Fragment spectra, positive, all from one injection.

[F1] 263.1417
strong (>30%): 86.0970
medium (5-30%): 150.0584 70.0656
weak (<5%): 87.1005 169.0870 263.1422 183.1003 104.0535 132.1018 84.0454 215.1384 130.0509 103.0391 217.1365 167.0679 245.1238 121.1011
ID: [M+H]+, C11H22N2O3S, CCC(C)C(N)C(=O)NC(CCSC)C(=O)O, H-Ile-Met-OH [level 2] Could also be Leu-met (CSCCC(NC(=O)C(N)CC(C)C)C(=O)O). Belongs to Carboxylic acids and derivatives. RT 5.7 min. Energy setting: 30.

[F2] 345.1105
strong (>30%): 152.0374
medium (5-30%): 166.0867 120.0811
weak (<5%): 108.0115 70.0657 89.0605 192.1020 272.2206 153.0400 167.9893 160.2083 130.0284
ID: C14H21N2O6S+; most likely C14H20N2O6S as [M+H]+. No structure assigned. Likely class: Carboxylic acids and derivatives. RT 5.9 min. Energy setting: 30.
Ranked candidates for C14H20N2O6S [M+H]+: CC(NCCS(=O)(=O)O)C(=O)NC(Cc1ccccc1)C(=O)O (in silico) (0.21); something else (0.79)

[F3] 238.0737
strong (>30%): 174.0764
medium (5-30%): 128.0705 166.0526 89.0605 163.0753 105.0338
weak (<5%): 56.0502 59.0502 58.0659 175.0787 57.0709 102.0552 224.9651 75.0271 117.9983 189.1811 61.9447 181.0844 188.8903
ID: C8H16NO5S+; most likely C8H15NO5S as [M+H]+. No structure assigned. Likely class: Carboxylic acids and derivatives. RT 6.0 min. Energy setting: 30.
Ranked candidates for C8H15NO5S [M+H]+: CC(O)C(=O)NC(CCS(C)=O)C(=O)O (in silico) (0.20); something else (0.80)

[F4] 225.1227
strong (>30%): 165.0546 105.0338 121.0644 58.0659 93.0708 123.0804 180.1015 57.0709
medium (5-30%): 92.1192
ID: Ion formula C11H17N2O3+; adduct and structure open. RT 6.0 min. Energy setting: 30.

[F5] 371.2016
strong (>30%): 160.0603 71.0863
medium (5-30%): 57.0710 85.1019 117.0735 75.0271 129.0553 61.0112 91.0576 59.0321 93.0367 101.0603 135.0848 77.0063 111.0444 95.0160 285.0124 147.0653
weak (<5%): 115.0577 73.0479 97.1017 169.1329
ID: Ion formula C14H31N2O9+; adduct and structure open. Another ion of the same compound would help confirm this. RT 6.2 min. Energy setting: 30.

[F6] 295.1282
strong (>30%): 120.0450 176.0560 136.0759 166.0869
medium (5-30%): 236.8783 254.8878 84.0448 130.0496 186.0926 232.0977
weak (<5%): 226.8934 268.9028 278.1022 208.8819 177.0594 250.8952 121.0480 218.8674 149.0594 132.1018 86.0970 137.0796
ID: C14H19N2O5+; most likely C14H18N2O5 as [M+H]+. No structure assigned. Likely class: Carboxylic acids and derivatives. RT 6.3 min. Energy setting: 30.
Ranked candidates for C14H18N2O5 [M+H]+: Glutamylphenylalanine, NC(CCC(=O)NC(Cc1ccccc1)C(=O)O)C(=O)O (0.36); something else (0.64)

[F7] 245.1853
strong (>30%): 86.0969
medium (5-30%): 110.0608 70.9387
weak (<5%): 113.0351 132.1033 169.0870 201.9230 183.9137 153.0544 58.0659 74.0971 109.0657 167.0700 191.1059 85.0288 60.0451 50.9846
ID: C12H25N2O3+; most likely C12H24N2O3 as [M+H]+. No structure assigned. Likely class: Carboxylic acids and derivatives. RT 6.3 min. Energy setting: 30.
Ranked candidates for C12H24N2O3 [M+H]+: Isoleucylisoleucine, CCC(C)C(N)C(=O)NC(C(=O)O)C(C)CC (0.06); Leucylleucine, CC(C)CC(N)C(=O)NC(CC(C)C)C(=O)O (0.05); H-Leu-Ile-OH, CCC(C)C(NC(=O)C(N)CC(C)C)C(=O)O (0.05); H-Ile-Leu-OH, CCC(C)C(N)C(=O)NC(CC(C)C)C(=O)O (0.04); something else (0.80)

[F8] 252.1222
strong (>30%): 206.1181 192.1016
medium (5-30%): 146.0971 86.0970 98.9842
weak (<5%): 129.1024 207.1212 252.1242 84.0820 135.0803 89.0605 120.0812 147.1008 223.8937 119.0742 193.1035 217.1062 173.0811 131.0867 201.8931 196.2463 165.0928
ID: C13H18NO4+; most likely C13H17NO4 as [M+H]+. No structure assigned. Likely class: Carboxylic acids and derivatives. RT 6.6 min. Energy setting: 30.
Ranked candidates for C13H17NO4 [M+H]+: COC(=O)C(C)NC(Cc1ccccc1)C(=O)O (in silico) (0.10); 1-methyl hydrogen 3-phenyl-2(s),2'(s)-iminodipropionate, COC(=O)C(Cc1ccccc1)NC(C)C(=O)O (0.08); CC(CC(=O)O)NC(Cc1ccccc1)C(=O)O (in silico) (0.04); something else (0.78)

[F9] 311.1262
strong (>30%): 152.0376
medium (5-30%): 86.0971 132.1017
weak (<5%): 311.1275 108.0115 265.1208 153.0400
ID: C11H23N2O6S+; most likely C11H22N2O6S as [M+H]+. No structure assigned. Likely class: Carboxylic acids and derivatives. RT 6.6 min. Energy setting: 30.

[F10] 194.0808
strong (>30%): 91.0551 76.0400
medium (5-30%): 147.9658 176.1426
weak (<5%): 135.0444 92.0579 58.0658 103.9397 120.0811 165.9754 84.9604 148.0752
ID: Ion formula C10H12NO3+; adduct and structure open. Likely class: Carboxylic acids and derivatives. RT 6.7 min. Energy setting: 30.

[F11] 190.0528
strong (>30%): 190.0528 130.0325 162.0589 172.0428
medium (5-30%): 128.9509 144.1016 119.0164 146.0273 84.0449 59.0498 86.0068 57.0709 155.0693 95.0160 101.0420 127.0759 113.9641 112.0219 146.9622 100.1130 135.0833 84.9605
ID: Tentative composition C7H12NO3S+. RT 6.7 min. Energy setting: 30.

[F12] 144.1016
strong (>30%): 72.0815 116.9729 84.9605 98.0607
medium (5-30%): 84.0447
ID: Ion formula C7H14NO2+; adduct and structure open. RT 6.7 min. Energy setting: 30.

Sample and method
Organism: Homo sapiens
Mass spectrometer: Agilent 6545 QTOF
Sample: strain: MDA-MB-231; material: breast cancer cells; genotype: control (empty vector); extract: 80% methanol; chromatography: Reversed phase; Agilent InfityLab Poroshell 120 SB-C18 (100 x 2.1mm, 2.7um)
Title: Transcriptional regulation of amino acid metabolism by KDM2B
